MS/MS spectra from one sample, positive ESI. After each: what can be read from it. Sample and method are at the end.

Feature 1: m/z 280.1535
248.128		100 <C14H18NO3+ (loss of CH4O)>
249.131		13
280.154		50 <C15H22NO4+ precursor>
Result: The ion is C15H22NO4+. Estimated probability 0.96. RT = 3.9 min

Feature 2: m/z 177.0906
121.064		1 <C8H9O+ (loss of C3H4O)>
131.085		1 <C10H11+ (loss of CH2O2)>
135.080		1 <C9H11O+ (loss of C2H2O)>
149.060		2 <C9H9O2+ (loss of C2H4)>
149.096		2 <C10H13O+ (loss of CO)>
159.080		3 <C11H11O+ (loss of H2O)>
159.116		1
177.090		100 <C11H13O2+ precursor>
Result: The ion is C11H13O2+. Estimated probability 1.00. RT = 5.5 min

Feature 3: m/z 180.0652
58.029		1
79.054		1
105.033		1
107.049		2 <C7H7O+ (loss of C2H3NO2)>
120.080		2
123.044		5 <C7H7O2+ (loss of C2H3NO)>
148.112		2
149.023		23 <C8H5O3+ (loss of CH5N)>
152.070		1
152.106		1
162.054		1 <C9H8NO2+ (loss of H2O)>
162.090		1
162.127		1
180.065		100 <C9H10NO3+ precursor>
Result: The ion is C9H10NO3+. Estimated probability 1.00. RT = 2.6 min

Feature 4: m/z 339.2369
59.049		72 <C3H7O+>
87.044		7 <C4H7O2+>
89.059		71 <C4H9O2+>
101.059		14 <C5H9O2+>
103.075		100 <C5H11O2+>
107.070		9 <C4H11O3+>
114.091		9
117.091		22 <C6H13O2+>
126.091		9
147.101		44 <C7H15O3+>
152.107		6
161.117		14 <C8H17O3+>
194.117		14
205.143		7 <C10H21O4+>
235.094		9
307.112		7
321.128		12
321.164		7
Result: C16H35O7+; most likely C16H34O7 as [M+H]+. No structure assigned. Estimated probability 0.93. RT = 4.6 min

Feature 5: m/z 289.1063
133.028		34 <C8H5O2+>
137.059		100 <C8H9O2+>
138.063		5
151.039		24 <C8H7O3+>
165.054		34 <C9H9O3+>
289.106		25 <C16H17O5+ precursor>
Result: The ion is C16H17O5+. Estimated probability 1.00. RT = 5.5 min

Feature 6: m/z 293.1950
101.059		100 <C5H9O2+>
151.075		5 <C9H11O2+>
179.069		5
205.085		5
215.106		7
219.099		6
233.081		12
233.116		11
247.095		6
247.132		12
247.167		6
257.117		5
261.075		9
261.109		6
265.086		7
275.090		5
275.127		16
275.162		16
Result: The ion is C14H29O6+. Estimated probability 0.98. RT = 5.7 min

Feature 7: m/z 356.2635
73.064		16 <C4H9O+>
87.044		82 <C4H7O2+>
89.059		85 <C4H9O2+>
103.075		12 <C5H11O2+>
107.070		7 <C4H11O3+>
114.066		14
117.090		61 <C6H13O2+>
131.070		50 <C6H11O3+>
133.085		100 <C6H13O3+>
147.101		6 <C7H15O3+>
161.116		19 <C8H17O3+>
175.096		33 <C8H15O4+>
177.112		31 <C8H17O4+>
219.123		11
311.206		31 <C14H31O7+ (loss of C2H7N)>
324.126		8
324.191		7
338.139		7
Result: C16H38NO7+; most likely C16H34O7 as [M+NH4]+. No structure assigned. Likely class: Organooxygen compounds. Estimated probability 0.93. RT = 3.9 min

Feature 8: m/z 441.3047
57.034		26 <C3H5O+>
59.049		50 <C3H7O+>
73.028		22 <C3H5O2+>
75.044		62 <C3H7O2+>
89.059		17 <C4H9O2+>
97.064		24 <C6H9O+>
99.080		18 <C6H11O+>
103.074		17 <C5H11O2+>
113.059		17 <C6H9O2+>
115.075		75 <C6H11O2+>
117.090		35 <C6H13O2+>
131.069		13 <C6H11O3+>
133.085		100 <C6H13O3+>
173.117		40 <C9H17O3+>
177.053		15
191.128		24
225.071		13
337.122		13
Result: C21H45O9+; most likely C21H44O9 as [M+H]+. No structure assigned. Estimated probability 0.95. RT = 5.4 min.
Possible structures for C21H44O9 [M+H]+ (probability): CC(O)COC(C)COCC(COCC(C)OCC(C)O)OCC(C)OCC(C)O: 0.13; CC(CO)OCC(C)OCC(C)OCC(C)OCC(C)OCC(C)OCC(O)CO: 0.12; CC(O)COC(CO)COC(C)COC(C)COC(C)COC(C)COC(C)CO (in silico): 0.05; CC(O)COC(C)COC(C)COC(C)COC(C)COC(C)COCC(O)CO: 0.04; not listed: 0.66

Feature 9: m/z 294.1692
262.143		100 <C15H20NO3+ (loss of CH4O)>
263.147		15
294.170		23 <C16H24NO4+ precursor>
Result: The ion is C16H24NO4+. Estimated probability 1.00. RT = 4.8 min

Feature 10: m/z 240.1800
59.049		18 <C3H7O+>
103.075		100 <C5H11O2+ (piece *CCOCCOC)>
133.085		3
147.101		26 <C7H15O3+ (piece *CCOCCOCCOC)>
223.154		15 <C10H23O5+ (loss of NH3)>
Result: Best structure, with high confidence: Tetraglyme, COCCOCCOCCOCCOC (C10H22O5, [M+NH4]+). Likely class: Organooxygen compounds. Estimated probability 0.98. RT = 3.5 min.
Possible structures for C10H22O5 [M+NH4]+ (probability): Tetraglyme, COCCOCCOCCOCCOC: 0.98; not listed: 0.02

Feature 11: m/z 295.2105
57.034		4
59.050		100 <C3H7O+>
101.060		9 <C5H9O2+>
103.075		98 <C5H11O2+>
115.075		6 <C6H11O2+>
117.091		35 <C6H13O2+>
161.117		14 <C8H17O3+>
163.074		4
179.127		3
189.102		3
217.084		4
235.094		6
237.110		3
249.110		8
263.087		6
277.107		10
277.139		10
277.190		4
Result: C14H31O6+; most likely C14H30O6 as [M+H]+. No structure assigned. Estimated probability 0.94. RT = 4.4 min

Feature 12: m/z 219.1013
95.012		3
131.085		5 <C10H11+ (loss of C3H4O3)>
144.057		4 <C10H8O+•>
145.065		2 <C10H9O+ (loss of C3H6O2)>
149.059		5 <C9H9O2+ (loss of C4H6O)>
153.069		2 <C12H9+ (loss of CH6O3)>
155.085		5 <C12H11+ (loss of CH2O2 + H2O)>
157.064		6 <C11H9O+ (loss of C2H6O2)>
159.080		29 <C11H11O+ (loss of C2H4O2)>
161.060		2 <C10H9O2+ (loss of C3H6O)>
165.069		3 <C13H9+ (loss of 3 H2O)>
168.056		3
173.096		3 <C12H13O+ (loss of CH2O2)>
177.091		3 <C11H13O2+ (loss of C2H2O)>
183.080		28 <C13H11O+ (loss of 2 H2O)>
191.106		2
201.091		9 <C13H13O2+ (loss of H2O)>
219.102		100 <C13H15O3+ precursor>
Result: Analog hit: 8-hydroxy-3-(4-oxopentyl)-3,4-dihydroisochromen-1-one | CC(=O)CCCC1Cc2cccc(O)c2C(=O)O1 | [M+H-H2O]+ | delta -12.0000 | -C. Ion formula C13H15O3+. The link is tentative. RT = 5.2 min

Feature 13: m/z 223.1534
73.064		48 <C4H9O+>
89.059		81 <C4H9O2+>
107.070		7 <C4H11O3+>
117.091		100 <C6H13O2+>
133.086		41 <C6H13O3+ (loss of C4H10O2)>
135.101		4 <C6H15O3+ (loss of C4H8O2)>
149.096		4
161.117		4 <C8H17O3+ (loss of C2H6O2)>
163.075		9
177.091		25
177.112		4 <C8H17O4+ (loss of C2H6O)>
179.127		4 <C8H19O4+ (loss of C2H4O)>
181.085		7
195.065		5
195.101		10
205.085		15
205.143		6 <C10H21O4+ (loss of H2O)>
223.153		57 <C10H23O5+ precursor>
Result: The ion is C10H23O5+. Estimated probability 1.00. RT = 3.2 min

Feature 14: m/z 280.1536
178.086		1 <C10H12NO2+>
194.081		4 <C10H12NO3+ (loss of C5H10O)>
209.104		4 <C11H15NO3+•>
210.112		14 <C11H16NO3+ (loss of C4H6O)>
248.127		2 <C14H18NO3+ (loss of CH4O)>
262.143		16 <C15H20NO3+ (loss of H2O)>
262.178		1
280.154		100 <C15H22NO4+ precursor>
Result: The ion is C15H22NO4+. Estimated probability 0.99. RT = 4.4 min

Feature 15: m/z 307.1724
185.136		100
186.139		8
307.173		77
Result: No confident match or formula. RT = 4.2 min

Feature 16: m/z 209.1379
59.049		28 <C3H7O+>
89.059		52 <C4H9O2+>
103.075		100 <C5H11O2+>
107.070		4 <C4H11O3+>
121.085		4
133.085		33 <C6H13O3+ (loss of C3H8O2)>
147.101		10 <C7H15O3+ (loss of C2H6O2)>
163.075		4
165.112		4 <C7H17O4+ (loss of C2H4O)>
181.097		4
209.136		16 <C9H21O5+ precursor>
Result: The ion is C9H21O5+. Estimated probability 1.00. RT = 2.4 min

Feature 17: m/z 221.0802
119.049		19 <C8H7O+>
149.059		1
151.039		1 <C8H7O3+ (loss of C4H6O)>
161.059		7 <C10H9O2+ (loss of C2H4O2)>
161.096		2
161.132		1
175.075		1 <C11H11O2+ (loss of CH2O2)>
175.111		1
179.070		2 <C10H11O3+ (loss of C2H2O)>
179.106		1
189.054		1 <C11H9O3+ (loss of CH4O)>
193.085		11 <C11H13O3+ (loss of CO)>
193.120		1
203.070		1 <C12H11O3+ (loss of H2O)>
203.106		2
203.142		1
215.048		1
221.080		100 <C12H13O4+ precursor>
Result: The ion is C12H13O4+. Estimated probability 1.00. RT = 5.6 min

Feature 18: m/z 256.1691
167.085		100 <C13H11+ (loss of C4H11NO)>
256.167		55 <C17H22NO+ precursor>
Result: The ion is C17H22NO+. Estimated probability 0.99. RT = 5.4 min

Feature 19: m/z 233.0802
109.064		3
135.080		2
145.064		11 <C10H9O+ (loss of C3H4O3)>
151.039		2 <C8H7O3+ (loss of C5H6O)>
159.080		1 <C11H11O+ (loss of C2H2O3)>
173.059		24 <C11H9O2+ (loss of C2H4O2)>
173.095		2
187.075		5 <C12H11O2+ (loss of CH2O2)>
187.111		1
191.070		4 <C11H11O3+ (loss of C2H2O)>
191.106		1
197.059		25 <C13H9O2+ (loss of 2 H2O)>
205.086		2
205.122		2
215.070		29 <C13H11O3+ (loss of H2O)>
215.105		3
216.074		1
233.080		100 <C13H13O4+ precursor>
Result: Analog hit: 8-hydroxy-3-(4-oxopentyl)-3,4-dihydroisochromen-1-one | CC(=O)CCCC1Cc2cccc(O)c2C(=O)O1 | [M+H-H2O]+ | delta +1.9793 | +O -CH2. Ion formula C13H13O4+. Treat the relationship as a lead only. RT = 5.7 min

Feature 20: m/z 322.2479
192.138		18 <C12H18NO+>
193.141		4
209.165		7 <C12H21N2O+>
210.149		100 <C12H20NO2+>
211.152		21
304.238		9 <C18H30N3O+ (loss of H2O)>
305.242		3
322.248		80 <C18H32N3O2+ precursor>
Result: C18H32N3O2+; most likely C18H31N3O2 as [M+H]+. No structure assigned. Estimated probability 0.75. RT = 5.5 min

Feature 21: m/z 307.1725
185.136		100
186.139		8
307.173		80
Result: Not annotated. RT = 4.2 min

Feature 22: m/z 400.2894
73.064		41 <C4H9O+>
89.059		16 <C4H9O2+>
103.075		6 <C5H11O2+>
117.091		100 <C6H13O2+>
133.085		13 <C6H13O3+>
147.101		5 <C7H15O3+>
161.117		23 <C8H17O3+>
177.112		4
Result: C18H42NO8+; most likely C18H38O8 as [M+NH4]+. No structure assigned. Likely class: Organooxygen compounds. Estimated probability 0.94. RT = 5.5 min

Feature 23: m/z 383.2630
57.032		10
57.034		21
59.047		10
59.050		32 <C3H7O+>
73.028		22 <C3H5O2+>
75.044		67 <C3H7O2+>
89.059		19 <C4H9O2+>
91.039		12 <C3H7O3+>
97.064		16 <C6H9O+>
99.080		21 <C6H11O+>
103.075		14 <C5H11O2+>
113.059		19 <C6H9O2+>
115.075		78 <C6H11O2+>
117.091		31 <C6H13O2+>
133.086		100 <C6H13O3+>
147.101		12 <C7H15O3+>
173.117		43 <C9H17O3+>
191.128		23 <C9H19O4+>
Result: C18H39O8+; most likely C18H38O8 as [M+H]+. No structure assigned. Estimated probability 0.93. RT = 4.7 min

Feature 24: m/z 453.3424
100.112		4 <C6H14N+>
209.164		12 <C12H21N2O+>
210.148		7 <C12H20NO2+>
210.167		2
211.152		2
226.191		4 <C12H24N3O+>
227.174		1 <C12H23N2O2+>
227.194		1
228.159		1 <C12H22NO3+>
326.279		3 <C18H36N3O2+>
327.283		1
336.227		6 <C18H30N3O3+>
337.231		3
417.322		1
435.332		17 <C24H43N4O3+ (loss of H2O)>
436.335		14
437.338		1
453.342		100 <C24H45N4O4+ precursor>
Result: The ion is C24H45N4O4+. Likely class: Lactams. Estimated probability 1.00. RT = 4.1 min

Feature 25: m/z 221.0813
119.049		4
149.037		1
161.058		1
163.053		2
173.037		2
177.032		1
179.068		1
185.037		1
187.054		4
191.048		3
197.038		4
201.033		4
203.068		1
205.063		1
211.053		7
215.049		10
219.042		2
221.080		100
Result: No annotation. RT = 5.6 min

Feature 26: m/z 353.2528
59.047		22
59.050		72 <C3H7O+>
87.080		5 <C5H11O+>
101.059		10 <C5H9O2+>
103.075		100 <C5H11O2+>
117.091		42 <C6H13O2+>
161.117		22 <C8H17O3+>
195.063		7
211.144		7
223.093		5
237.109		5
249.110		8
293.101		9
293.135		6
321.127		10
335.144		10
335.181		6
Result: C17H37O7+; most likely C17H36O7 as [M+H]+. No structure assigned. Estimated probability 0.99. RT = 5.2 min.
Possible structures for C17H36O7 [M+H]+ (probability): CC(O)COC(C)COC(C)COC(C)COC(C)COC(C)O: 0.09; CC(O)COC(C)COC(C)COC(C)COC(C)COCCO (in silico): 0.03; not listed: 0.88

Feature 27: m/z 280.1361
88.075		15 <C4H10NO+ (piece *N1CCOCC1)>
128.107		14 <C7H14NO+ (piece *C(C)(C)N1CCOCC1)>
146.072		2
165.073		64 <C10H13S+>
193.068		5 <C11H13OS+ (piece *C(C)(C)C(=O)c1ccc(SC)cc1)>
248.127		3
280.135		100 <C15H22NO2S+ precursor>
Result: C15H21NO2S, seen as [M+H]+. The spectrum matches 2-Methyl-4'-(methylthio)-2-morpholinopropiophenone, CSc1ccc(C(=O)C(C)(C)N2CCOCC2)cc1 (MSI level 2). RT = 5.0 min

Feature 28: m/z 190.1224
134.096		1 <C9H12N+ (loss of C3H4O)>
148.112		3 <C10H14N+ (loss of C2H2O)>
162.054		2
162.128		1 <C11H16N+ (loss of CO)>
172.075		1
172.111		1 <C12H14N+ (loss of H2O)>
175.063		1
190.121		100 <C12H16NO+ precursor>
Result: The ion is C12H16NO+. Estimated probability 0.92. RT = 2.4 min

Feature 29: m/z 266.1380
180.065		2 <C9H10NO3+ (loss of C5H10O)>
195.089		4 <C10H13NO3+•>
196.096		12 <C10H14NO3+ (loss of C4H6O)>
197.100		1
248.128		13 <C14H18NO3+ (loss of H2O)>
249.131		1
266.138		100 <C14H20NO4+ precursor>
Result: The ion is C14H20NO4+. Estimated probability 0.99. RT = 3.4 min

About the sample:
Source given for the study: environmental samples
Acquired on: LTQ Orbitrap Elite
Run details: material: sea spray aerosol on filter
Project: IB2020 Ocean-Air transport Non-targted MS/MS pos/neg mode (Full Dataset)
